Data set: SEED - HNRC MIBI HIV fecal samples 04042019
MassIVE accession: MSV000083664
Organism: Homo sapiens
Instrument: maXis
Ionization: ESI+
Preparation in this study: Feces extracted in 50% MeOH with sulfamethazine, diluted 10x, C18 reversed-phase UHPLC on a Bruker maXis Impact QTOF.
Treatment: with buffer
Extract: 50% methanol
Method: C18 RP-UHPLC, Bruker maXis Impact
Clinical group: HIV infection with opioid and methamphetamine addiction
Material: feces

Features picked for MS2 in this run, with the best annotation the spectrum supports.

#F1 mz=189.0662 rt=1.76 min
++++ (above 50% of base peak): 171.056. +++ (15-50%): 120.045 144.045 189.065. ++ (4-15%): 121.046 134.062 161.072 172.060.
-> Likely formula C10H8N2O2 ([M+H]+, ion C10H9N2O2+). (p = 0.92).
Fragment ions: 120.045 = C7H6NO+ (loss of C3H3NO); 144.045 = C9H6NO+ (loss of CH3NO); 161.072 = C9H9N2O+ (loss of CO); 171.056 = C10H7N2O+ (loss of H2O); 189.065 = C10H9N2O2+ precursor

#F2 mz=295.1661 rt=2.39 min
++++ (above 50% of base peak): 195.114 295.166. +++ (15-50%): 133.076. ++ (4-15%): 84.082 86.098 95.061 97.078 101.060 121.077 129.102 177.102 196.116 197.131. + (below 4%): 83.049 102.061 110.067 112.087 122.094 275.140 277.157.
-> The ion is C15H23N2O4+. (p = 1.00).
Fragment ions: 84.082 = C5H10N+; 86.098 = C5H12N+; 95.061 = C5H7N2+; 101.060 = C5H9O2+ (loss of C10H14N2O2); 121.077 = C7H9N2+ (loss of C8H14O4); 129.102 = C6H13N2O+ (loss of C9H10O3); 133.076 = C8H9N2+ (loss of C7H14O4); 177.102 = C10H13N2O+ (loss of C5H10O3); 195.114 = C10H15N2O2+ (loss of C5H8O2); 295.166 = C15H23N2O4+ precursor

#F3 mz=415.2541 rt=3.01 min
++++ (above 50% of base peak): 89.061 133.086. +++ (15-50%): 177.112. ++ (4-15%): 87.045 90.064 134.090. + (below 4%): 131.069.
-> The ion is C18H39O10+. Class: Organooxygen compounds. (p = 1.00).
Fragment ions: 87.045 = C4H7O2+; 89.061 = C4H9O2+; 133.086 = C6H13O3+; 177.112 = C8H17O4+

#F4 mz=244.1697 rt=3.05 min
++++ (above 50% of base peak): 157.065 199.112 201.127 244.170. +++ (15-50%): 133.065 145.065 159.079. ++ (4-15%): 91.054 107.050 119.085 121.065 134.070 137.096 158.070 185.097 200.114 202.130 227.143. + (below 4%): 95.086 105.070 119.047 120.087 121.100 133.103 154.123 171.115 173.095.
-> The ion is C16H22NO+. Class: Morphinans. (p = 1.00).
Fragment ions: 91.054 = C7H7+ (loss of C9H15NO); 107.050 = C7H7O+ (loss of C9H15N); 119.085 = C9H11+ (loss of C7H11NO); 121.065 = C8H9O+ (loss of C8H13N); 133.065 = C9H9O+ (loss of C7H13N); 137.096 = C9H13O+ (loss of C7H9N); 145.065 = C10H9O+ (loss of C6H13N); 157.065 = C11H9O+ (loss of C5H13N); 185.097 = C13H13O+ (loss of C3H9N); 199.112 = C14H15O+ (loss of C2H7N); 201.127 = C14H17O+ (loss of C2H5N); 227.143 = C16H19O+ (loss of NH3); 244.170 = C16H22NO+ precursor

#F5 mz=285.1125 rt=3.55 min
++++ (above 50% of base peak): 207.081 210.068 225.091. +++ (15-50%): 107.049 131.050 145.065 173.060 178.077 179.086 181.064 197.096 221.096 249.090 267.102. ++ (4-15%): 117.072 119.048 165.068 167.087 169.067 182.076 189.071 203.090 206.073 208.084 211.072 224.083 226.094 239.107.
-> The ion is C17H17O4+. (p = 1.00).
Fragment ions: 107.049 = C7H7O+ (loss of C10H10O3); 119.048 = C8H7O+ (loss of C9H10O3); 131.050 = C9H7O+ (loss of C8H10O3); 145.065 = C10H9O+ (loss of C7H8O3); 167.087 = C13H11+ (loss of C4H6O4); 169.067 = C12H9O+ (loss of C5H8O3); 173.060 = C11H9O2+ (loss of C6H8O2); 179.086 = C14H11+ (loss of C3H6O4); 181.064 = C13H9O+ (loss of C4H8O3); 189.071 = C15H9+ (loss of C2H8O4); 197.096 = C14H13O+ (loss of C3H4O3); 207.081 = C15H11O+ (loss of C2H6O3); 221.096 = C16H13O+ (loss of CH2O2 + H2O); 225.091 = C15H13O2+ (loss of C2H4O2); 239.107 = C16H15O2+ (loss of CH2O2); 249.090 = C17H13O2+ (loss of 2 H2O); 267.102 = C17H15O3+ (loss of H2O)

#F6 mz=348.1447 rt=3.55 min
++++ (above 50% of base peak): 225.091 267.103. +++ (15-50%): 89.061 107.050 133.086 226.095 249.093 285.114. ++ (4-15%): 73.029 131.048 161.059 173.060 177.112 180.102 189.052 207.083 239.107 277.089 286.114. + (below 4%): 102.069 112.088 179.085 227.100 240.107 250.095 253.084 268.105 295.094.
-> Likely formula C18H18O6 ([M+NH4]+, ion C18H22NO6+). (p = 0.93).
Fragment ions: 73.029 = C3H5O2+; 89.061 = C4H9O2+; 107.050 = C7H7O+; 133.086 = C6H13O3+; 161.059 = C10H9O2+ (loss of C8H13NO4); 173.060 = C11H9O2+ (loss of C7H13NO4); 177.112 = C8H17O4+ (loss of C10H5NO2); 180.102 = C10H14NO2+ (loss of C8H8O4); 207.083 = C15H11O+ (loss of C3H11NO5); 225.091 = C15H13O2+ (loss of C3H9NO4); 239.107 = C16H15O2+ (loss of C2H7NO4); 249.093 = C17H13O2+ (loss of CH9NO4); 267.103 = C17H15O3+ (loss of CH7NO3); 277.089 = C18H13O3+ (loss of H9NO3); 285.114 = C17H17O4+ (loss of CH5NO2)

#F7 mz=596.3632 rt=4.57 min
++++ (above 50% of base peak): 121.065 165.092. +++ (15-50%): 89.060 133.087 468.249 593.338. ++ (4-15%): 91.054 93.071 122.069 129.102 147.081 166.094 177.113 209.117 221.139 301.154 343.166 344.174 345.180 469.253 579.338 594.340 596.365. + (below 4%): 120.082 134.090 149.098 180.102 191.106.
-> The ion is C28H54NO12+. Class: Phenol ethers. (p = 0.99).
Fragment ions: 89.060 = C4H9O2+; 91.054 = C7H7+; 93.071 = C7H9+; 121.065 = C8H9O+; 133.087 = C6H13O3+; 147.081 = C10H11O+; 165.092 = C10H13O2+; 177.113 = C8H17O4+; 209.117 = C12H17O3+; 221.139 = C10H21O5+; 468.249 = C20H38NO11+ (loss of C8H16O); 579.338 = C28H51O12+ (loss of NH3); 596.365 = C28H54NO12+ precursor

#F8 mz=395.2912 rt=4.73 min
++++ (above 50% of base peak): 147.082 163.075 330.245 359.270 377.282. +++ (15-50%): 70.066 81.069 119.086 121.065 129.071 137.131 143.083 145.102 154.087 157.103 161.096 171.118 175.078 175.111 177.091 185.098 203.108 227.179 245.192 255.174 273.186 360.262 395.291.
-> Tentative composition C22H39N2O4+. (p = 0.54).
Fragment ions: 70.066 = C4H8N+; 81.069 = C6H9+; 119.086 = C9H11+; 121.065 = C8H9O+; 129.071 = C10H9+; 143.083 = C6H11N2O2+; 145.102 = C11H13+; 147.082 = C10H11O+; 154.087 = C8H12NO2+; 157.103 = C12H13+; 161.096 = C11H13O+; 163.075 = C10H11O2+; 171.118 = C13H15+; 175.111 = C12H15O+; 177.091 = C11H13O2+; 185.098 = C13H13O+; 203.108 = C13H15O2+ (loss of C9H24N2O2); 245.192 = C17H25O+ (loss of C5H14N2O3); 330.245 = C21H32NO2+ (loss of CH7NO2); 359.270 = C22H35N2O2+ (loss of 2 H2O); 377.282 = C22H37N2O3+ (loss of H2O); 395.291 = C22H39N2O4+ precursor

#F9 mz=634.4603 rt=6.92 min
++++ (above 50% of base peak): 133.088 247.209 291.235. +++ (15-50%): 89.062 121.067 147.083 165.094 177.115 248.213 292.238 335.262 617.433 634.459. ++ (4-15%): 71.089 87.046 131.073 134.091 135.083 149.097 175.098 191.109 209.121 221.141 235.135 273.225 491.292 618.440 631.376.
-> The ion is C33H64NO10+. Class: Phenol ethers. (p = 1.00).
Fragment ions: 149.097 = C10H13O+; 175.098 = C8H15O4+; 221.141 = C10H21O5+; 235.135 = C14H19O3+; 291.235 = C19H31O2+; 617.433 = C33H61O10+ (loss of NH3); 634.459 = C33H64NO10+ precursor

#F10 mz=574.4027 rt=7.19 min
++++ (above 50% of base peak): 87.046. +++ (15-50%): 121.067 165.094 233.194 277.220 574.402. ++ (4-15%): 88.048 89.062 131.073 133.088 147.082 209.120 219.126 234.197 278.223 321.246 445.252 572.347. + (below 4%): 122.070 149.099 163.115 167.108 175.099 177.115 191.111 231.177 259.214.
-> Unknown.

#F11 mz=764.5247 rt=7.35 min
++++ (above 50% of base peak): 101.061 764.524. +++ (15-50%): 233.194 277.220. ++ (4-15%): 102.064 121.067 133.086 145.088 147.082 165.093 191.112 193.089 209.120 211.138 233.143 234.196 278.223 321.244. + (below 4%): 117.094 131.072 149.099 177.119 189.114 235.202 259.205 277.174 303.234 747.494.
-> Likely formula C39H70O13 ([M+NH4]+, ion C39H74NO13+). (p = 0.98).
Fragment ions: 101.061 = C5H9O2+; 133.086 = C6H13O3+; 147.082 = C10H11O+; 321.244 = C20H33O3+; 764.524 = C39H74NO13+ precursor
Possible structures for C39H70O13 [M+NH4]+ (probability): CCCCCCCCc1ccc(OCCOCCOCCOCCOCCOCCOCCOCCOCCOCCOCCOC(=O)CC)cc1 (in silico) 0.08; CCCCCCCCc1ccc(OCCOCCOCCOCCOCCOCCOCCOCCOCCOCCOCCC(=O)OCC)cc1 0.08; CCC(=O)OCCOCCOCCOCCOCCOCCOCCOCCOCCOCCOCCOc1ccc(C(C)(C)CC(C)(C)C)cc1 (in silico) 0.05; none of these 0.79
